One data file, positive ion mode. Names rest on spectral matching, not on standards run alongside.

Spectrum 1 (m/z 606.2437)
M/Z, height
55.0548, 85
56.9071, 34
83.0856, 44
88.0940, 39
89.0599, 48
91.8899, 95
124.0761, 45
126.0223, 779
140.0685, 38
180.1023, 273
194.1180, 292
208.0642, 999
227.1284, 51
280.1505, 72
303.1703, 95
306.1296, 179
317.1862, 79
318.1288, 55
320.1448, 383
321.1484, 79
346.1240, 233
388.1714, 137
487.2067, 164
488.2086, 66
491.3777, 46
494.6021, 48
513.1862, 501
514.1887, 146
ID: Unassigned. Retention 4.6 min.

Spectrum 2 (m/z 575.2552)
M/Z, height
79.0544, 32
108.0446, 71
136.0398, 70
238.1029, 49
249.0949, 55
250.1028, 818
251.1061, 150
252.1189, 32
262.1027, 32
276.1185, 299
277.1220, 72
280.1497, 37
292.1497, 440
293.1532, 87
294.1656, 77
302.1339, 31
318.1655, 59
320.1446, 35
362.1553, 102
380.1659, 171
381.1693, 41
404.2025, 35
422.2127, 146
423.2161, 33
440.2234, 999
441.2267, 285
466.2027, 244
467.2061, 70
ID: [M+H]+ of C33H35FN2O6. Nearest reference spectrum para-Hydroxyatorvastatin, CC(C)c1c(C(=O)Nc2ccc(O)cc2)c(-c2ccccc2)c(-c2ccc(F)cc2)n1CCC(O)CC(O)CC(=O)O; the fit is partial, so an isomer is as likely. Could also be ortho-Hydroxyatorvastatin (CC(C)c1c(C(=O)Nc2ccccc2O)c(-c2ccccc2)c(-c2ccc(F)cc2)n1CCC(O)CC(O)CC(=O)O). Retention 4.7 min.
Fragment ions: m/z 79.0544 C6H7+; m/z 108.0446 C6H6NO+; m/z 238.1029 C16H13FN+; m/z 250.1028 C17H13FN+; m/z 252.1189 C17H15FN+; m/z 262.1027 C18H13FN+; m/z 276.1185 C19H15FN+; m/z 280.1497 C19H19FN+; m/z 292.1497 C20H19FN+; m/z 294.1656 C20H21FN+; m/z 302.1339 C21H17FN+; m/z 318.1655 C22H21FN+

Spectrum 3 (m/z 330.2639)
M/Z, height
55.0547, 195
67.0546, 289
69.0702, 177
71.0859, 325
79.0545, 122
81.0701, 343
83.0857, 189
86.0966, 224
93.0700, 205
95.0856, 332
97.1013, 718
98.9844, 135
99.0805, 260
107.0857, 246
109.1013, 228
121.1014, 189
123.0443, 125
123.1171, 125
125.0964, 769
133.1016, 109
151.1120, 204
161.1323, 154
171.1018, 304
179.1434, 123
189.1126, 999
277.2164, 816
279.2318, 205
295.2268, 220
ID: Ion formula C18H36NO4+; adduct and structure open. Likely class: Fatty Acyls. Retention 4.6 min.
Fragment ions: m/z 55.0547 C4H7+; m/z 67.0546 C5H7+; m/z 69.0702 C5H9+; m/z 71.0859 C5H11+; m/z 79.0545 C6H7+; m/z 81.0701 C6H9+; m/z 83.0857 C6H11+; m/z 93.0700 C7H9+; m/z 95.0856 C7H11+; m/z 97.1013 C7H13+; m/z 99.0805 C6H11O+; m/z 107.0857 C8H11+; m/z 109.1013 C8H13+; m/z 121.1014 C9H13+; m/z 123.0443 C7H7O2+; m/z 123.1171 C9H15+; m/z 125.0964 C8H13O+; m/z 133.1016 C10H13+; m/z 151.1120 C10H15O+; m/z 161.1323 C12H17+; m/z 171.1018 C9H15O3+; m/z 179.1434 C12H19O+; m/z 189.1126 C9H17O4+; m/z 277.2164 C18H29O2+ (loss of 2 H2O + NH3); m/z 295.2268 C18H31O3+ (loss of H2O + NH3)

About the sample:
Species: Homo sapiens
MS platform: Q Exactive
Preparation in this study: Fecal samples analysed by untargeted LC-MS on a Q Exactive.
Clinical group: inflammatory bowel disease
Material: feces
Title: IBD Stool Samples Metabolomics
Keywords: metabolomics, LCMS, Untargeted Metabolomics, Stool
